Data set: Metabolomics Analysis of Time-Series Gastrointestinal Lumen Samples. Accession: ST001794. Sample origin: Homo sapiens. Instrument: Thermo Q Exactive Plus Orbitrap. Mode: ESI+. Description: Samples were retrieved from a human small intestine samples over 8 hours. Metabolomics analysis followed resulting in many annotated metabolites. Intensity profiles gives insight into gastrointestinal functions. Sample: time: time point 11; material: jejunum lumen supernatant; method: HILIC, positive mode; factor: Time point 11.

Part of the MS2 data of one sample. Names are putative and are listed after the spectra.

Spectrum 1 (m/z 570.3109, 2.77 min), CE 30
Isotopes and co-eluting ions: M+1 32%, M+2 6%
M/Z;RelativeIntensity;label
70.0653;14;C4H8N+
81.0336;2;
95.0852;2;
100.0758;5;C5H10NO+
105.0696;2;
109.0645;2;
110.0601;2;
119.0852;2;
121.0651;6;C8H9O+
121.1005;2;
140.1066;2;
145.1008;2;
147.1172;2;
156.1022;3;
159.1167;2;
161.0966;5;C11H13O+
161.1327;21;C12H17+
165.0913;4;C10H13O2+
178.1234;3;
179.1065;2;
255.2113;27;C19H27+
273.2217;8;C19H29O+
353.1786;30;C19H29O4S+
365.2846;9;C26H37O+
383.2962;5;C26H39O2+
394.3113;22;C27H40NO+
412.3216;73;C27H42NO2+
430.3321;32;C27H44NO3+
454.3328;9;
463.2523;18;C26H39O5S+
472.3426;11;C29H46NO4+ (loss of H2O4S)
490.3516;5;
492.2784;14;C27H42NO5S+ (loss of C2H6O3)
510.2891;80;C27H44NO6S+ (loss of C2H4O2)
552.2989;8;C29H46NO7S+ (loss of H2O)
570.3105;100;C29H48NO8S+ precursor
Spectrum 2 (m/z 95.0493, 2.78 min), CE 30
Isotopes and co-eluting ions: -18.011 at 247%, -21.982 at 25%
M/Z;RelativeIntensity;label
55.0544;12;
67.0545;18;C5H7+ (loss of CO)
68.9591;9;
95.0495;100;C6H7O+ precursor
Spectrum 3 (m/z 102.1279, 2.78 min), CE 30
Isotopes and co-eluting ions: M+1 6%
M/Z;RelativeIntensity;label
57.0706;1;
58.0655;4;C3H8N+ (loss of C3H8)
60.0811;40;C3H10N+ (loss of C3H6)
74.0603;2;
74.0965;11;C4H12N+ (loss of C2H4)
102.1280;100;C6H16N+ precursor
Spectrum 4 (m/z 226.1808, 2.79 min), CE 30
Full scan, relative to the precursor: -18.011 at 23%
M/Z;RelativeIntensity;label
67.0543;38;C5H7+
69.0701;15;C5H9+
79.0545;7;C6H7+
81.0701;85;C6H9+
83.0857;32;C6H11+
84.0443;10;C4H6NO+
86.0602;9;C4H8NO+
86.0966;16;C5H12N+
91.0542;7;C7H7+
93.0699;41;C7H9+
95.0856;81;C7H11+
97.0650;7;C6H9O+
97.1014;15;C7H13+
107.0858;61;C8H11+
109.1015;10;C8H13+
115.8391;7;
121.1012;26;C9H13+
131.0857;26;C10H11+ (loss of C3H13NO2)
132.0808;12;
147.1177;14;C11H15+ (loss of C2H9NO2)
149.1328;16;C11H17+ (loss of C2H7NO2)
163.1483;51;C12H19+ (loss of CH5NO2)
173.1329;100;C13H17+ (loss of 2 H2O + NH3)
180.1028;60;
180.1747;32;C12H22N+ (loss of CH2O2)
191.1434;25;C13H19O+ (loss of H2O + NH3)
198.1322;15;
200.0033;15;
208.0973;38;
209.1533;41;C13H21O2+ (loss of NH3)
226.1804;88;C13H24NO2+ precursor
Spectrum 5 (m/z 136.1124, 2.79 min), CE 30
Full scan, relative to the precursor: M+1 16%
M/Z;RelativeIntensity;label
107.0731;8;C7H9N+•
108.0809;3;C7H10N+ (loss of C2H4)
109.9340;1;
121.0887;3;C8H11N+•
136.1125;100;C9H14N+ precursor
Spectrum 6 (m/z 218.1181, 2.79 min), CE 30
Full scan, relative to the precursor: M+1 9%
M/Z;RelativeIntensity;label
146.0969;2;C10H12N+ (loss of C3H4O2)
147.1048;2;C10H13N+•
161.0258;1;
162.0250;1;
200.0927;1;
203.0949;2;C12H13NO2+•
218.1180;100;C13H16NO2+ precursor
Spectrum 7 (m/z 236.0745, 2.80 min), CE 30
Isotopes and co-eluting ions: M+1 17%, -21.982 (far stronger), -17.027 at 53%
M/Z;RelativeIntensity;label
81.1134;7;
95.0496;10;C6H7O+
141.0007;31;C6H5O2S+ (loss of C6H9N)
176.1078;8;C11H14NO+ (loss of COS)
190.0869;55;C11H12NO2+ (loss of CH2S)
218.0817;33;
219.0479;100;C12H11O2S+ (loss of NH3)
Spectrum 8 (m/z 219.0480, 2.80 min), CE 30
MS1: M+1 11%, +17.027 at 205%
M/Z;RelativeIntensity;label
53.0390;18;C4H5+
55.0548;3;
77.0389;4;
81.0337;2;
89.0597;4;
95.0494;63;C6H7O+
101.0963;3;
105.0450;18;
141.0007;100;C6H5O2S+ (loss of C6H6)
191.0816;10;
219.0478;100;C12H11O2S+ precursor
Spectrum 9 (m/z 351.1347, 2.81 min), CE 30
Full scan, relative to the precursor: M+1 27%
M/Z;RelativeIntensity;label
119.0493;3;
147.0444;100;C9H7O2+
159.0923;1;
188.0705;1;
271.1445;11;
Spectrum 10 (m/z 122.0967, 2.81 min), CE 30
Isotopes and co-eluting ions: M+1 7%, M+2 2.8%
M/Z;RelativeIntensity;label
79.0543;1;C6H7+ (loss of C2H5N)
81.0700;1;C6H9+ (loss of C2H3N)
107.0731;1;C7H9N+•
122.0966;100;C8H12N+ precursor
Spectrum 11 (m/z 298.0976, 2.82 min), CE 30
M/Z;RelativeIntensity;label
61.0108;5;C2H5S+
75.0261;2;C3H7S+
97.0282;2;C5H5O2+
136.0622;100;C5H6N5+ protonated adenine
145.0318;2;C6H9O2S+
163.0437;2;C6H11O3S+ (piece *C1OC(CSC)C(O)C1O)
181.0980;2;
298.0967;14;C11H16N5O3S+ precursor
Spectrum 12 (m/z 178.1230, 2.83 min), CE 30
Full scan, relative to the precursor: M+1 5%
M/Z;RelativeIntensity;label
81.0338;13;C5H5O+ (loss of C6H11N)
88.0220;1;
96.0810;3;C6H10N+ (loss of C5H6O)
107.0730;4;C7H9N+•
120.0812;1;C8H10N+ (loss of C3H6O)
121.0889;7;C8H11N+•
135.1047;2;C9H13N+•
178.1233;100;C11H16NO+ precursor
Spectrum 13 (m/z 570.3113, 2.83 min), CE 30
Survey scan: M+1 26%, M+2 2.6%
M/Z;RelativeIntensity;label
70.0653;13;C4H8N+
81.0335;1;
95.0854;1;
100.0761;3;
120.0812;2;
121.0652;6;C8H9O+
133.1016;1;
147.0809;1;
147.1175;1;
159.1173;2;
161.0967;4;C11H13O+
161.1329;17;C12H17+
164.1067;1;
165.0918;4;C10H13O2+
178.1238;2;
179.1073;1;
198.1635;1;
253.1936;1;
255.2113;21;C19H27+
273.2232;6;
353.1789;29;C19H29O4S+
365.2840;8;C26H37O+
376.3020;1;
383.2946;6;C26H39O2+
394.3114;20;C27H40NO+
412.3217;69;C27H42NO2+
430.3321;25;C27H44NO3+
454.3342;7;
463.2524;17;C26H39O5S+
472.3428;11;C29H46NO4+ (loss of H2O4S)
481.2589;1;
490.3539;4;C29H48NO5+ (loss of SO3)
492.2776;13;
510.2897;83;C27H44NO6S+ (loss of C2H4O2)
552.3002;8;C29H46NO7S+ (loss of H2O)
570.3111;100;C29H48NO8S+ precursor
Spectrum 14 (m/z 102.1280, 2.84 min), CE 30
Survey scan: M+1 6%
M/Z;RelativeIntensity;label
58.0656;6;C3H8N+ (loss of C3H8)
60.0811;33;C3H10N+ (loss of C3H6)
72.0811;1;
74.0603;1;
74.0966;10;C4H12N+ (loss of C2H4)
102.1280;100;C6H16N+ precursor
Spectrum 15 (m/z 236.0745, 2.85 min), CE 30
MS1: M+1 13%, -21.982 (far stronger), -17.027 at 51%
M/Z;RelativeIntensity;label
50.0236;6;
89.0603;6;
141.0006;26;C6H5O2S+ (loss of C6H9N)
176.1064;7;
190.0869;33;C11H12NO2+ (loss of CH2S)
217.2746;6;
218.0819;32;
219.0484;100;C12H11O2S+ (loss of NH3)
Spectrum 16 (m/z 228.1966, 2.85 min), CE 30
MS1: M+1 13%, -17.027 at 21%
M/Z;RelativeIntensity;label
55.0547;21;C4H7+
67.0546;20;C5H7+
69.0702;23;C5H9+
71.0495;16;C4H7O+
81.0701;38;C6H9+
83.0855;50;C6H11+
85.0650;6;C5H9O+
91.0547;5;C7H7+
93.0700;5;C7H9+
95.0856;100;C7H11+
97.0652;7;C6H9O+
97.1012;38;C7H13+
109.1013;67;C8H13+
111.0806;9;C7H11O+
119.0860;8;C9H11+
123.1167;7;C9H15+
133.1016;19;C10H13+ (loss of C3H13NO2)
135.1173;6;C10H15+ (loss of C3H11NO2)
137.0970;5;
141.0012;20;
141.1029;10;
147.1176;6;C11H15+ (loss of C2H11NO2)
151.1120;6;C10H15O+ (loss of C3H11NO)
151.1493;9;C11H19+ (loss of C2H7NO2)
169.0865;19;
170.0279;8;
172.0428;5;
175.1486;82;C13H19+ (loss of 2 H2O + NH3)
193.1591;38;C13H21O+ (loss of H2O + NH3)
210.1131;6;
210.1867;5;C13H24NO+ (loss of H2O)
211.1093;36;
211.1703;9;C13H23O2+ (loss of NH3)
228.1973;18;C13H26NO2+ precursor
Spectrum 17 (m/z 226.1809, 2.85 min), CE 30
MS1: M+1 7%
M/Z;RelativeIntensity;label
57.0701;7;C4H9+
67.0544;27;C5H7+
69.0699;11;C5H9+
76.0119;5;
79.0543;7;C6H7+
81.0701;90;C6H9+
83.0857;23;C6H11+
84.0445;9;C4H6NO+
86.0607;5;C4H8NO+
86.0963;8;C5H12N+
87.0997;6;
91.0540;7;C7H7+
93.0700;28;C7H9+
95.0857;70;C7H11+
97.0647;13;C6H9O+
107.0859;51;C8H11+
111.0808;8;C7H11O+
114.0554;7;C5H8NO2+
121.1012;24;C9H13+
131.0856;33;C10H11+ (loss of C3H13NO2)
132.0806;6;
147.1165;7;C11H15+ (loss of C2H9NO2)
149.1333;9;C11H17+ (loss of C2H7NO2)
163.1484;41;C12H19+ (loss of CH5NO2)
166.0498;9;
173.1330;100;C13H17+ (loss of 2 H2O + NH3)
180.1018;35;
180.1751;13;C12H22N+ (loss of CH2O2)
191.1434;23;C13H19O+ (loss of H2O + NH3)
198.1323;9;
208.0977;25;
209.1540;40;C13H21O2+ (loss of NH3)
226.1804;76;C13H24NO2+ precursor
Spectrum 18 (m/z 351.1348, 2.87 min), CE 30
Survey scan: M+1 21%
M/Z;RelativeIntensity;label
119.0494;4;
147.0444;100;C9H7O2+
159.0920;3;
271.1447;4;

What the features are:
1 (570.3109): Likely formula C29H47NO8S ([M+H]+, ion C29H48NO8S+). Likely class: Steroids and steroid derivatives.
2 (95.0493): Composition C6H7O+; not identified further.
3 (102.1279): Composition C6H16N+; not identified further. Likely class: Organonitrogen compounds.
4 (226.1808): Composition C13H24NO2+; not identified further.
5 (136.1124): Composition C9H14N+; not identified further.
6 (218.1181): Composition C13H16NO2+; not identified further.
7 (236.0745): Composition C12H14NO2S+; not identified further.
8 (219.0480): Likely formula C12H10O2S ([M+H]+, ion C12H11O2S+). Likely class: Benzene and substituted derivatives.
Ranked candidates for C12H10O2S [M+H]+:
Diphenylsulfone, O=S(=O)(c1ccccc1)c1ccccc1: 45%
not listed: 55%
9 (351.1347): Likely formula C20H18N2O4 ([M+H]+, ion C20H19N2O4+).
Ranked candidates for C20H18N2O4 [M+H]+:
O=C(C=Cc1ccc(O)cc1)NC(Cc1c[nH]c2ccccc12)C(=O)O: 38%
not listed: 62%
10 (122.0967): Composition C8H12N+; not identified further.
11 (298.0976): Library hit: 5'-methylthioadenosine; C11H15N5O3S; [M+H]+; c1nc2c(N)ncnc2n1C1OC(CSC)C(O)C1O. Belongs to Nucleosides, nucleotides, and analogues > 5-deoxyribonucleosides.
12 (178.1230): Composition C11H16NO+; not identified further.
13 (570.3113): Likely formula C29H47NO8S ([M+H]+, ion C29H48NO8S+). Likely class: Steroids and steroid derivatives.
14 (102.1280): Composition C6H16N+; not identified further. Likely class: Organonitrogen compounds.
15 (236.0745): Composition C12H14NO2S+; not identified further.
16 (228.1966): Composition C13H26NO2+; not identified further. Likely class: Fatty Acyls.
17 (226.1809): Composition C13H24NO2+; not identified further.
18 (351.1348): Likely formula C20H18N2O4 ([M+H]+, ion C20H19N2O4+).
Ranked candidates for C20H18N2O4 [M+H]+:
O=C(C=Cc1ccc(O)cc1)NC(Cc1c[nH]c2ccccc12)C(=O)O: 38%
not listed: 62%
